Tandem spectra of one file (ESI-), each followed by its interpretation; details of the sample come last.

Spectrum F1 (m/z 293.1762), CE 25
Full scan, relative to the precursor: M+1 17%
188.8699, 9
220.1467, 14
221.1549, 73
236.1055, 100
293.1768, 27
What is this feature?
Likely formula C17H26O4 ([M-H]-, ion C17H25O4-). Confidence 0.99. It comes off at 6.2 min.
Ranked candidates for C17H26O4 [M-H]-: CC(C)(C)C1=CC(O)(CCC(=O)O)C=C(C(C)(C)C)C1=O (0.37) | CCOC(=O)C1=CC(O)(C(C)(C)C)C(=O)C(C(C)(C)C)=C1 (0.04) | (3,5-ditert-butyl-4-hydroxyphenyl) 3-hydroxypropanoate, CC(C)(C)c1cc(OC(=O)CCO)cc(C(C)(C)C)c1O (0.04) | none of these (0.55)

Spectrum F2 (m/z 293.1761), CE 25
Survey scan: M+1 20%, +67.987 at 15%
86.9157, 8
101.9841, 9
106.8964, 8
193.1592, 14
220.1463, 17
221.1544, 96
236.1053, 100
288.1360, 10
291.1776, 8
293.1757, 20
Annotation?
Composition C17H25O4-; not identified further. Confidence 1.00. It comes off at 6.3 min.

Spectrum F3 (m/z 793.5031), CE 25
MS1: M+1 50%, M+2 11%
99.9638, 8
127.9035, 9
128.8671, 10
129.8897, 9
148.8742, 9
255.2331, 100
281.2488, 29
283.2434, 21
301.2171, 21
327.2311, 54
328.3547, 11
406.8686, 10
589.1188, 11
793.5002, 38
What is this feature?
Likely formula C44H75O10P ([M-H]-, ion C44H74O10P-). Likely class: Glycerophospholipids. Confidence 0.97. It comes off at 6.3 min.

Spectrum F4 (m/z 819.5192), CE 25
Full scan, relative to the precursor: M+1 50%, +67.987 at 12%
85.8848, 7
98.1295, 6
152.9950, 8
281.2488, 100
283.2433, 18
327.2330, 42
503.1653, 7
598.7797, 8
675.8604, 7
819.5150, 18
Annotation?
Level 3: PG 18:1_22:6 | C46H77O10P | [M-H]-. Double-bond positions are not determined. It comes off at 6.4 min.

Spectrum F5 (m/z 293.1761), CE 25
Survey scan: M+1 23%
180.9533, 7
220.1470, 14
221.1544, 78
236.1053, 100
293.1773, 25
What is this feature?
Likely formula C17H26O4 ([M-H]-, ion C17H25O4-). Confidence 0.99. It comes off at 6.5 min.
Ranked candidates for C17H26O4 [M-H]-: CC(C)(C)C1=CC(O)(CCC(=O)O)C=C(C(C)(C)C)C1=O (0.37) | CCOC(=O)C1=CC(O)(C(C)(C)C)C(=O)C(C(C)(C)C)=C1 (0.04) | (3,5-ditert-butyl-4-hydroxyphenyl) 3-hydroxypropanoate, CC(C)(C)c1cc(OC(=O)CCO)cc(C(C)(C)C)c1O (0.04) | none of these (0.55)

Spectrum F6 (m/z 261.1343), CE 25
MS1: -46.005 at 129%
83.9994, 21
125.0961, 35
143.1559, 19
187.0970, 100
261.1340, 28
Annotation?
Composition C12H21O6-; not identified further. Confidence 0.93. It comes off at 6.5 min.

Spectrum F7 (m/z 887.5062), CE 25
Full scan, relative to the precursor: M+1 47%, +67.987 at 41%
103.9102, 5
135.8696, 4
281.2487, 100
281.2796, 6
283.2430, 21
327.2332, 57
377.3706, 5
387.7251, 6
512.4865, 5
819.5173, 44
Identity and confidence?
Tentative composition C47H77NaO12P-. It comes off at 6.5 min.

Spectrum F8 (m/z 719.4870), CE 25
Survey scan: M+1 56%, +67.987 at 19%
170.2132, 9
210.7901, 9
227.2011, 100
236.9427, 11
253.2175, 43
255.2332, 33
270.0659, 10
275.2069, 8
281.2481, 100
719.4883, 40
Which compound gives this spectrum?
Likely formula C38H73O10P ([M-H]-, ion C38H72O10P-). Likely class: Glycerophospholipids. Confidence 0.99. It comes off at 6.6 min.

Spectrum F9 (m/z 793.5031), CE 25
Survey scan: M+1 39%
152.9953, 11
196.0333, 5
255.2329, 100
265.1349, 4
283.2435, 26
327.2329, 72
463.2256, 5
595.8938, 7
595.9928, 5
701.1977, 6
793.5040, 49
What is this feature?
PG 16:0_22:6, C44H75O10P, [M-H]-; phosphatidylglycerol (or its isomer BMP) by its class-specific fragments. It comes off at 6.6 min.

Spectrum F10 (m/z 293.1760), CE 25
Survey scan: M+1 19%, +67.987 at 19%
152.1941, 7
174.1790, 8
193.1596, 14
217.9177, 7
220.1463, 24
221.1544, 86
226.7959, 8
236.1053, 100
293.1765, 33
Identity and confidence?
Composition C17H25O4-; not identified further. Confidence 1.00. It comes off at 6.6 min.

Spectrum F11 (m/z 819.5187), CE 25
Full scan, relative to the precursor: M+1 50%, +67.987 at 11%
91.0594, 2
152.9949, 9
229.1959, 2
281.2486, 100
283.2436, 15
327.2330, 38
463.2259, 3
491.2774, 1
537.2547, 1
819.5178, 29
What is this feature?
Lipid: PG 18:1_22:6 (C46H77O10P, [M-H]-). Chain lengths come from the fragments; sn-positions and double-bond positions are open. It comes off at 6.7 min.

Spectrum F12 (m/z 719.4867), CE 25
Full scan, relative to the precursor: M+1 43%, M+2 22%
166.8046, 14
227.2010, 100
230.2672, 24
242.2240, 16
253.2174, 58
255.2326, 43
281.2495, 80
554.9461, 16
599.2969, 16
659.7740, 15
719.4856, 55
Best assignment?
Likely formula C38H73O10P ([M-H]-, ion C38H72O10P-). Likely class: Glycerophospholipids. Confidence 0.97. It comes off at 6.7 min.

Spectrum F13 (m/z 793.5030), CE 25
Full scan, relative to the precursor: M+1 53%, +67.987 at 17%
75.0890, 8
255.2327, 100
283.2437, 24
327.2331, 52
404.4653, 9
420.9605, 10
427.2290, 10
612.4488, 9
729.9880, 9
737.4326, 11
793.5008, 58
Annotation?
Tentative composition C44H74O10P-. It comes off at 6.7 min.

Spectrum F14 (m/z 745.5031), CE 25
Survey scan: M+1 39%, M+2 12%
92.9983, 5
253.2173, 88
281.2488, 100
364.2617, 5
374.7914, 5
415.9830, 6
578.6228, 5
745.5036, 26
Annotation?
Likely formula C40H75O10P ([M-H]-, ion C40H74O10P-). Likely class: Glycerophospholipids. Confidence 0.92. It comes off at 6.7 min.

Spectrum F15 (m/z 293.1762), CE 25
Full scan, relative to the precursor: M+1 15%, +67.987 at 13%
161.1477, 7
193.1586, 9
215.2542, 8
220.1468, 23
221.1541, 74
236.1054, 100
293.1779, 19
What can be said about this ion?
Likely formula C17H26O4 ([M-H]-, ion C17H25O4-). Confidence 0.98. It comes off at 6.7 min.
Ranked candidates for C17H26O4 [M-H]-: CC(C)(C)C1=CC(O)(CCC(=O)O)C=C(C(C)(C)C)C1=O (0.36) | CCOC(=O)C1=CC(O)(C(C)(C)C)C(=O)C(C(C)(C)C)=C1 (0.04) | (3,5-ditert-butyl-4-hydroxyphenyl) 3-hydroxypropanoate, CC(C)(C)c1cc(OC(=O)CCO)cc(C(C)(C)C)c1O (0.04) | none of these (0.56)

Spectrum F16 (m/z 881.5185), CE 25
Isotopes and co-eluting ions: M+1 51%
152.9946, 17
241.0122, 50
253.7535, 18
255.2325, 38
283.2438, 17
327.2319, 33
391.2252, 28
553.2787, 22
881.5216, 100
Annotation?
phosphatidylinositol; PI 16:0_22:6; C47H79O13P; [M-H]-. It comes off at 6.8 min.

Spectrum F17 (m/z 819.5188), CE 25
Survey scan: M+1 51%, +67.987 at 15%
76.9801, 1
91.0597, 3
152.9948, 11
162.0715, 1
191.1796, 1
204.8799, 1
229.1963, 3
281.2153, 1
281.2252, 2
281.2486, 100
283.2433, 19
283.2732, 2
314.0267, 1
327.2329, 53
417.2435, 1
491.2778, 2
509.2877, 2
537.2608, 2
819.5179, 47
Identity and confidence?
Fragments are those of a phosphatidylglycerol (or its isomer BMP). Mass fits PG 18:1_22:6, C46H77O10P, as [M-H]-. Chain lengths come from the fragments; sn-positions and double-bond positions are open. It comes off at 6.8 min.

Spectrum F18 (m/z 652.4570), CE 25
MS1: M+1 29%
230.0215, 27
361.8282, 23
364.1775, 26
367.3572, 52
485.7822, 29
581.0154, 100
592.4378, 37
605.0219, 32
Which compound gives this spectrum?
LPC 24:0, C32H66NO7P, [M+HCOO]-; lysophosphatidylcholine by its class-specific fragments. The spectrum gives chain length, not branching or attachment site. It comes off at 6.8 min.

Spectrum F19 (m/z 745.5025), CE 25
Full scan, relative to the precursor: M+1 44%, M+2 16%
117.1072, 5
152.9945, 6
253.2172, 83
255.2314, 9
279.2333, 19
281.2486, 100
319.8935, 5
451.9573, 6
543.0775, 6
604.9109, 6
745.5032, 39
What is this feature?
Lipid: PG 16:1_18:1 (C40H75O10P, [M-H]-). It comes off at 6.8 min.

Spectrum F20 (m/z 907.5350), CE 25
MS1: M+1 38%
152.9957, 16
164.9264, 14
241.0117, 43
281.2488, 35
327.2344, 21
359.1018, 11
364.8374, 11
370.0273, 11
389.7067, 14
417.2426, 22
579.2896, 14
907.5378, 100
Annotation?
PI 18:1_22:6, C49H81O13P, [M-H]-; phosphatidylinositol by its class-specific fragments. It comes off at 6.9 min.

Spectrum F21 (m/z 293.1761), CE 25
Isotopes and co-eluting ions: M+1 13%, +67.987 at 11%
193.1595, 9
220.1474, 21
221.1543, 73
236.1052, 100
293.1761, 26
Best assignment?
Likely formula C17H26O4 ([M-H]-, ion C17H25O4-). Confidence 0.99. It comes off at 6.9 min.
Ranked candidates for C17H26O4 [M-H]-: CC(C)(C)C1=CC(O)(CCC(=O)O)C=C(C(C)(C)C)C1=O (0.37) | CCOC(=O)C1=CC(O)(C(C)(C)C)C(=O)C(C(C)(C)C)=C1 (0.04) | (3,5-ditert-butyl-4-hydroxyphenyl) 3-hydroxypropanoate, CC(C)(C)c1cc(OC(=O)CCO)cc(C(C)(C)C)c1O (0.04) | none of these (0.55)

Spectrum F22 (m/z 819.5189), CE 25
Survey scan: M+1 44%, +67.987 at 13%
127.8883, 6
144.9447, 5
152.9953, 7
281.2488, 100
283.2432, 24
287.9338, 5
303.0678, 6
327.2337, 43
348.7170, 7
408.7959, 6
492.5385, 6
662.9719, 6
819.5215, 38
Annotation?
phosphatidylglycerol (or its isomer BMP); PG 18:1_22:6; C46H77O10P; [M-H]-. It comes off at 6.9 min.

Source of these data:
Sample origin: Homo sapiens
Mass spectrometer: Thermo Q Exactive Orbitrap
Run details: genotype: STBD1 knockdown (shSTBD1); extract: methanol-chloroform lipid extraction; material: renal cancer cells; method: negative ion mode; strain: RCC4; medium: DMEM with 10% fetal bovine serum
Study: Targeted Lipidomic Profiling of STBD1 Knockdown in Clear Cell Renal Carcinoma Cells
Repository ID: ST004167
